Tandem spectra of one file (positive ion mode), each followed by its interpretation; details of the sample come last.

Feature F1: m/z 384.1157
	252.0740 <100> C9H10N5O4+
	234.0629 <29>
	162.0760 <26> C6H12NO4+
	188.0590 <24>
	192.0525 <20>
	206.0683 <18>
	136.0625 <14> C5H6N5+
	253.0790 <13>
	163.0828 <11>
	148.0614 <8>
	189.0620 <7>
	92.0572 <6>
	182.0804 <6>
	162.2120 <6>
	238.9282 <6>
	207.0359 <6>
	211.0336 <6>
	384.1107 <6>
	177.0090 <6>
	252.9900 <6>
	91.8742 <5>
	194.2179 <5>
	224.0707 <5>
	270.0935 <5>
	124.9916 <5>
	137.0711 <5>
	193.0534 <5>
	214.0126 <5>
Result: Level 3: C14H17N5O8 | [M+H]+ | S-N6-succinyladenosine or isomer | O=C(O)CC(Nc1ncnc2c1ncn2C1OC(CO)C(O)C1O)C(=O)O. Class: Nucleosides, nucleotides, and analogues / Purine nucleosides. RT 0.9 min.

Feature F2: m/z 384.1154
	252.0730 <100> C9H10N5O4+
	234.0642 <36>
	136.0625 <29> C5H6N5+
	162.0795 <23>
	188.0561 <22>
	206.0674 <16>
	253.0763 <14>
	148.0615 <13>
	192.0525 <13>
	384.1151 <9> C14H18N5O8+ precursor
	295.8961 <7>
	119.0393 <6>
	121.0522 <6> C5H5N4+
	278.0010 <6>
	115.8531 <6>
	269.9368 <5>
	284.7934 <5>
	235.0630 <5>
	253.1071 <5>
	175.9870 <5>
	219.8771 <5>
	123.0524 <5>
	161.8932 <5>
	163.0778 <5>
	220.0009 <5>
	225.0329 <5>
	363.8277 <5>
	246.9621 <5>
Result: Level 3: C14H17N5O8 | [M+H]+ | S-N6-succinyladenosine or isomer | O=C(O)CC(Nc1ncnc2c1ncn2C1OC(CO)C(O)C1O)C(=O)O. Belongs to Nucleosides, nucleotides, and analogues > Purine nucleosides. RT 1.0 min.

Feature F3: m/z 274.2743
	274.2739 <100> C16H36NO2+ precursor
	256.2626 <17> C16H34NO+ (loss of H2O)
	102.0915 <15> C5H12NO+
	106.0865 <11> C4H12NO2+
	88.0760 <7> C4H10NO+
	230.2464 <6> C14H32NO+ (loss of C2H4O)
	257.2642 <6>
	212.2398 <4> C14H30N+ (loss of C2H6O2)
	130.0758 <3>
	180.0952 <3>
	89.0808 <3>
	81.0692 <3> C6H9+
	117.0005 <2>
	125.0936 <2>
	79.0522 <2>
	222.8965 <2>
	140.0661 <2>
	169.9297 <2>
	213.2394 <2>
	271.9945 <2>
	103.0578 <2>
	168.9283 <2>
	217.0488 <2>
	216.0966 <2>
	97.0593 <2>
	123.1161 <2> C9H15+
	228.2288 <2>
	114.9496 <2>
Result: The ion is C16H36NO2+. RT 5.4 min.
Possible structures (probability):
- Lauryldiethanolamine, CCCCCCCCCCCCN(CCO)CCO as [M+H]+ (38%)
- Palmitic acid, CCCCCCCCCCCCCCCC(=O)O as [M+NH4]+ (21%)
- not listed (41%)

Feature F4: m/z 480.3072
	339.2898 <100> C21H39O3+
	340.2920 <44>
	135.1159 <27> C10H15+
	93.0707 <15> C7H9+
	247.2383 <15>
	95.0858 <14> C7H11+
	308.2886 <13>
	81.0710 <12> C6H9+
	209.0770 <11>
	124.0177 <11>
	329.8703 <10>
	181.0629 <10> C6H14O4P+
	96.1001 <9>
	245.0597 <9>
	149.1632 <9>
	274.9498 <9>
	163.1489 <9> C12H19+
	141.1291 <9> C9H17O+
	337.1840 <9>
	312.9932 <9>
	101.0556 <8>
	177.0564 <8> C10H9O3+
	398.8909 <8>
	97.1024 <8> C7H13+
	165.1646 <8> C12H21+
	361.0984 <8>
	121.1018 <8> C9H13+
	191.1740 <8>
Result: Level 3: LPE 18:1 | C23H46NO7P | [M+H]+. RT 6.7 min.

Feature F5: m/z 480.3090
	339.2893 <100> C21H39O3+
	340.2934 <25>
	308.2944 <21> C20H38NO+
	95.0854 <12> C7H11+
	98.9855 <7> H4O4P+
	309.2994 <6>
	216.0629 <6> C5H15NO6P+
	173.0204 <6> C3H10O6P+
	247.2442 <5> C18H31+
	266.2515 <5>
	153.1298 <5>
	155.0108 <5> C3H8O5P+
	149.1343 <4>
	123.1137 <4>
	121.1035 <3>
	109.1019 <3>
	163.1501 <3>
	341.2924 <3>
	265.2526 <3>
	165.1615 <3>
Result: Lipid: LPE 18:1 (C23H46NO7P, [M+H]+). RT 6.7 min.

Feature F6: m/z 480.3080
	339.2879 <100> C21H39O3+
	308.2935 <31> C20H38NO+
	340.2912 <31>
	341.2026 <6>
	309.3011 <6>
	173.0180 <6>
	155.0100 <5> C3H8O5P+
	121.1071 <5>
	125.1315 <5> C9H17+
	123.1196 <5>
	216.0641 <5>
	98.9839 <5> H4O4P+
	163.1423 <5>
	247.2511 <4>
	107.0884 <4>
	373.8945 <4>
	95.0876 <4>
	293.0610 <4>
	191.0312 <4>
	462.3743 <4>
	161.9689 <4>
	307.1339 <4>
	247.2086 <4>
	124.0111 <4>
	158.0763 <4>
	462.3102 <4>
	92.0342 <3>
	111.1141 <3>
Result: [M+H]+ of LPE 18:1, C23H46NO7P (rule-based lipid annotation). RT 6.8 min.

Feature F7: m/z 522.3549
	184.0741 <100> C5H15NO4P+
	104.1065 <20> C5H14NO+
	124.9995 <11> C2H6O4P+
	185.0763 <10>
	522.3555 <10> C26H53NO7P+ precursor
	258.1119 <5>
	504.3410 <4> C26H51NO6P+ (loss of H2O)
	86.0970 <4> C5H12N+
Result: LPC 18:1, C26H52NO7P, [M+H]+; lysophosphatidylcholine by its class-specific fragments. RT 6.8 min.

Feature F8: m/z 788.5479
	184.0732 <100>
	603.5325 <48>
	604.5376 <23>
	605.5447 <17>
	133.0836 <11>
	185.0776 <9>
	137.1317 <9> C10H17+
	350.2652 <9>
	175.1547 <8>
	124.9989 <7>
	519.2619 <7>
	520.2673 <7> C24H43NO9P+
	271.0516 <6> C15H12O3P+
	121.0992 <6>
	117.0910 <6> C6H13O2+
	149.1319 <6> C11H17+
	375.2299 <6>
	95.0908 <6>
	119.0811 <6>
	692.7070 <6>
	225.0537 <5>
	123.1207 <5>
	451.1423 <5>
	351.2799 <5>
	87.0408 <5>
	698.7104 <5>
	301.1612 <5> C22H21O+
	339.2844 <5>
Result: phosphatidylserine; PS 36:2; C42H78NO10P; [M+H]+. RT 8.5 min.

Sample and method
Species: Homo sapiens
Acquired on: maXis
Sample: method: RPLC positive mode, maXis impact HD; material: breast milk
Title: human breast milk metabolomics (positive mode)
